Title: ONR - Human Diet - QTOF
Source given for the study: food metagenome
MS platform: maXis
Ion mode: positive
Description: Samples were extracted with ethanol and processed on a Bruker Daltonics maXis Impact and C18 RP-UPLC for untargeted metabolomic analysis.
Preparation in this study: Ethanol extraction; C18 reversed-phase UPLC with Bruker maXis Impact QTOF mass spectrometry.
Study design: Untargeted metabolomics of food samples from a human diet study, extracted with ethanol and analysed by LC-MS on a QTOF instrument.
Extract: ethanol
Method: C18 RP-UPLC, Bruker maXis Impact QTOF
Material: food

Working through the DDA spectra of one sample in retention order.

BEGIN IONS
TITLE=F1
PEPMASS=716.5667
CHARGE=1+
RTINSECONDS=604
536.5042 100 C34H66NO3+ loss of C6H12O6
537.5078 41
554.5143 31 C34H68NO4+ loss of C6H10O5
282.2802 18 C18H36NO+
555.5176 12
272.2593 10 C16H34NO2+
264.2692 9 C18H34N+
184.0738 8
538.5115 7
518.4929 6 C34H64NO2+ loss of C6H14O7
575.5032 6 C37H67O4+ loss of C3H11NO5
283.2832 4
247.2421 4
300.2904 3
121.1018 3
519.4962 2
576.5085 2
135.1172 2
556.5210 2
273.2617 2
265.2719 2
149.1321 1
109.1020 1
END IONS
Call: Likely formula C40H77NO9 ([M+H]+, ion C40H78NO9+). Likely class: Sphingolipids.

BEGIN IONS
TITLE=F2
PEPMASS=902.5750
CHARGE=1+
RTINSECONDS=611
599.5038 100 C39H67O4+
600.5078 45
305.9804 11
601.5114 8
188.0919 8 C8H14NO4+
220.0377 7 C7H11NO5P+
818.5347 6 C46H77NO9P+ loss of CH8O4
304.0805 6 C8H19NO9P+
263.2372 5 C18H31O+
268.0587 4
286.0698 4
603.5367 3
184.0739 3
819.5360 3
152.0717 3
902.5726 3 C47H85NO13P+ (precursor)
206.1022 3
866.5472 2
123.1173 2
884.5705 2
337.2716 1
264.2401 1
820.5423 1
250.0479 1
135.1166 1
245.2253 1
306.9850 1
538.2911 1
867.5688 1
885.5543 1
147.1184 1
95.0859 1
170.0812 1
602.5106 1
END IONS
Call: Likely formula C47H84NO13P ([M+H]+, ion C47H85NO13P+).
Candidates for C47H84NO13P [M+H]+, with the chance of each: CCCCCC=CCC=CCCCCCCCC(=O)OCC(COP(=O)(O)OCCNCC1(O)OCC(O)C(O)C1O)OC(=O)CCCCCCCC=CCC=CCCCCC (in silico) (22%) | none of these (78%)

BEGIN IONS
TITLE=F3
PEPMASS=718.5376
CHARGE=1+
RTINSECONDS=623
577.5192 100 C37H69O4+ loss of C2H8NO4P
578.5231 44
184.0742 16 C5H15NO4P+
579.5262 7
265.2547 6 C18H33O+
239.2370 6 C16H31O+
95.0866 3
575.5005 3
308.2945 3
339.2892 3
313.2724 3
109.1010 3
135.1163 2
97.1010 2
282.2774 2
123.1169 2
576.5047 2
580.5266 1
266.2562 1
111.1174 1
240.2422 1
715.5461 1
END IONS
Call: The ion is C39H77NO8P+. Likely class: Glycerophospholipids.

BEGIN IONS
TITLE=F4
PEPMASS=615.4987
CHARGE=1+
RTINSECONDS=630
615.4987 100 C39H67O5+ (precursor)
335.2581 32 C21H35O3+
337.2742 31 C21H37O3+
597.4885 28 C39H65O4+ loss of H2O
261.2220 18 C18H29O+
95.0862 16 C7H11+
109.1016 16 C8H13+
598.4913 12
149.1325 12 C11H17+
147.1172 10 C11H15+
163.1481 10 C12H19+
161.1335 10 C12H17+
121.1010 10 C9H13+
541.4641 9 C36H61O3+ loss of C3H6O2
133.1017 9 C10H13+
135.1179 9 C10H15+
338.2793 9
523.4547 8 C36H59O2+ loss of C3H8O3
123.1174 8 C9H15+
175.1490 7 C13H19+
159.1172 7 C12H15+
259.2055 7 C18H27O+
107.0856 7 C8H11+
263.2356 7
137.1330 6 C10H17+
145.1013 6 C11H13+
201.1648 6 C15H21+
336.2628 5
81.0715 5
524.4511 5
243.2117 5 C18H27+
83.0870 5
301.2527 5 C21H33O+
67.0544 5 C5H7+
339.2910 5 C21H39O3+
317.2488 4 C21H33O2+
END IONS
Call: Ion formula probably C39H67O5+.

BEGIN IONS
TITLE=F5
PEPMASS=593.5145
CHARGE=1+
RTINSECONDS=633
313.2744 100 C19H37O3+
337.2742 69 C21H37O3+
575.5034 26 C37H67O4+ loss of H2O
314.2781 24
338.2773 16
263.2382 12 C18H31O+
576.5052 11
95.0858 10 C7H11+
109.1017 9 C8H13+
245.2273 8 C18H29+
239.2370 6 C16H31O+
81.0706 6 C6H9+
257.2481 5 C16H33O2+
123.1178 5 C9H15+
149.1329 4 C11H17+
161.1325 3
264.2415 3
163.1474 3
135.1166 3
137.1335 3
147.1167 3
133.1004 3
85.1030 3
97.1023 2
315.2830 2
83.0871 2
121.1005 2
175.1469 2
189.1639 2
111.1169 2
119.0867 2
151.1481 2
339.2838 2
107.0860 2
97.0655 2
319.2636 1
END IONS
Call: Likely formula C37H68O5 ([M+H]+, ion C37H69O5+). Likely class: Glycerolipids.

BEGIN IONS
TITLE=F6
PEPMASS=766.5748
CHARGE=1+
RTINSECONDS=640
184.0742 100 C5H15NO4P+
627.5349 29 C41H71O4+ loss of C3H10NO3P
766.5768 13 C44H81NO7P+ (precursor)
628.5371 12
341.3061 11 C21H41O3+
185.0774 7
629.5414 2
125.0004 2
342.3079 2
203.1802 2
186.0781 1
86.0971 1
267.2682 1
95.0867 1
END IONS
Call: Lipid: PC O-36:5 (C44H80NO7P, [M+H]+). Sum composition; the individual chains are not resolved.

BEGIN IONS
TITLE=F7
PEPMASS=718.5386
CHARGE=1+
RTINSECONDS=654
577.5201 100 C37H69O4+ loss of C2H8NO4P
578.5231 49
184.0752 15
579.5219 7
265.2530 7 C18H33O+
313.2756 6 C19H37O3+
308.2986 5
123.1166 4
305.2701 4
97.1029 3
304.2605 3
95.0876 3
239.2378 3
109.1005 3
339.2907 3
355.0732 3
607.3882 2
121.1027 2
247.2412 2
574.4880 2
715.4329 2
551.3194 2
621.4850 2
240.2374 2
495.2669 2
340.2926 2
575.5170 2
578.4660 2
END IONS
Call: The ion is C39H77NO8P+. Likely class: Glycerophospholipids.

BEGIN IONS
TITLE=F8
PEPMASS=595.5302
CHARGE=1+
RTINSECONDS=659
339.2900 100 C21H39O3+
313.2744 96 C19H37O3+
577.5194 30 C37H69O4+ loss of H2O
314.2781 23
340.2936 22
265.2533 13 C18H33O+
578.5214 12
257.2483 8 C16H33O2+
95.0864 8 C7H11+
109.1020 8 C8H13+
239.2367 7 C16H31O+
135.1184 7
121.1018 7 C9H13+
247.2428 7 C18H31+
97.1030 6
123.1173 5 C9H15+
83.0870 5
81.0707 4 C6H9+
149.1337 4 C11H17+
111.1169 4 C8H15+
579.5266 4
137.1346 4
315.2786 3
341.2964 3
151.1478 2
69.0707 2
107.0864 2
266.2601 2
93.0710 2
139.1114 2
153.1281 2
71.0851 2
85.1017 2
258.2519 2
248.2488 2
165.1644 2
END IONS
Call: Ion formula probably C37H71O5+.

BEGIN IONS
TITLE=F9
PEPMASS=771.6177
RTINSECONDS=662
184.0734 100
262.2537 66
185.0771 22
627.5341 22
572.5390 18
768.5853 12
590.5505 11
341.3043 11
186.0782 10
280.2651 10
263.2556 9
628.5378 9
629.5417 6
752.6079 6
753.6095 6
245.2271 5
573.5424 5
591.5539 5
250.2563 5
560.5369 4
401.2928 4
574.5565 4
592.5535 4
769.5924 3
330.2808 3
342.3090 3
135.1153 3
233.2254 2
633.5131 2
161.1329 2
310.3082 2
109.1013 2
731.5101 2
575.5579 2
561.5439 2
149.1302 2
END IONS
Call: Unassigned.

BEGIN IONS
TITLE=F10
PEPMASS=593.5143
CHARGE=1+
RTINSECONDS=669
313.2746 100 C19H37O3+
337.2743 74 C21H37O3+
575.5026 26 C37H67O4+ loss of H2O
314.2777 23
338.2771 19
95.0865 13 C7H11+
263.2368 13 C18H31O+
576.5057 11
109.1019 10 C8H13+
123.1170 8 C9H15+
245.2275 8 C18H29+
239.2376 7 C16H31O+
81.0707 6 C6H9+
257.2478 4 C16H33O2+
161.1321 4 C12H17+
121.1019 4
163.1483 4
83.0861 4
97.1023 4
151.1493 4
137.1344 3
147.1182 3
175.1488 3
315.2795 3
577.5081 3
264.2410 2
107.0863 2
133.1015 2
179.1443 2
135.1181 2
310.3107 2
85.1020 2
111.0816 2
93.0694 2
149.1335 2
339.2801 2
END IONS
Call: Likely formula C37H68O5 ([M+H]+, ion C37H69O5+). Likely class: Glycerolipids.

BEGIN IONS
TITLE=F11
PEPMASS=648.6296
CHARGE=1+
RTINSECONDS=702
264.2697 100 C18H34N+
265.2730 29
282.2807 23 C18H36NO+
252.2710 13 C17H34N+
630.6190 11 C42H80NO2+ loss of H2O
266.2771 5
631.6182 5
612.6130 3
283.2828 3
117.9617 2
253.2734 2
95.0864 2
295.1535 2
600.6104 2
337.2712 2
613.6129 2
645.4311 2
335.1475 1
646.5355 1
121.1005 1
END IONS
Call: Cer 18:1;O2/24:1, C42H81NO3, [M+H]+; ceramide by its class-specific fragments. Double-bond positions are not determined.

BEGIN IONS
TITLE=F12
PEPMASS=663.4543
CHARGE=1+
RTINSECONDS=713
495.2664 100 C30H40O4P+ loss of C12H24
551.3278 67 C34H48O4P+ loss of C8H16
607.3909 39 C38H56O4P+ loss of C4H8
496.2694 34
439.2042 33 C26H32O4P+
552.3322 26
608.3928 17
663.4534 14 C42H64O4P+ (precursor)
440.2073 7
553.3347 7
383.1404 6 C22H24O4P+
497.2761 5
609.3962 3
384.1461 3
441.2091 1
327.0757 1
307.1122 1
END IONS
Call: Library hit: Tris(2,4-di-tert-butylphenyl)phosphate; C42H63O4P; [M+H]+; CC(C)(C)c1ccc(OP(=O)(Oc2ccc(C(C)(C)C)cc2C(C)(C)C)Oc2ccc(C(C)(C)C)cc2C(C)(C)C)c(C(C)(C)C)c1. Regioisomers cannot be ruled out by MS2. Belongs to Organic acids and derivatives > Organic phosphoric acids and derivatives.
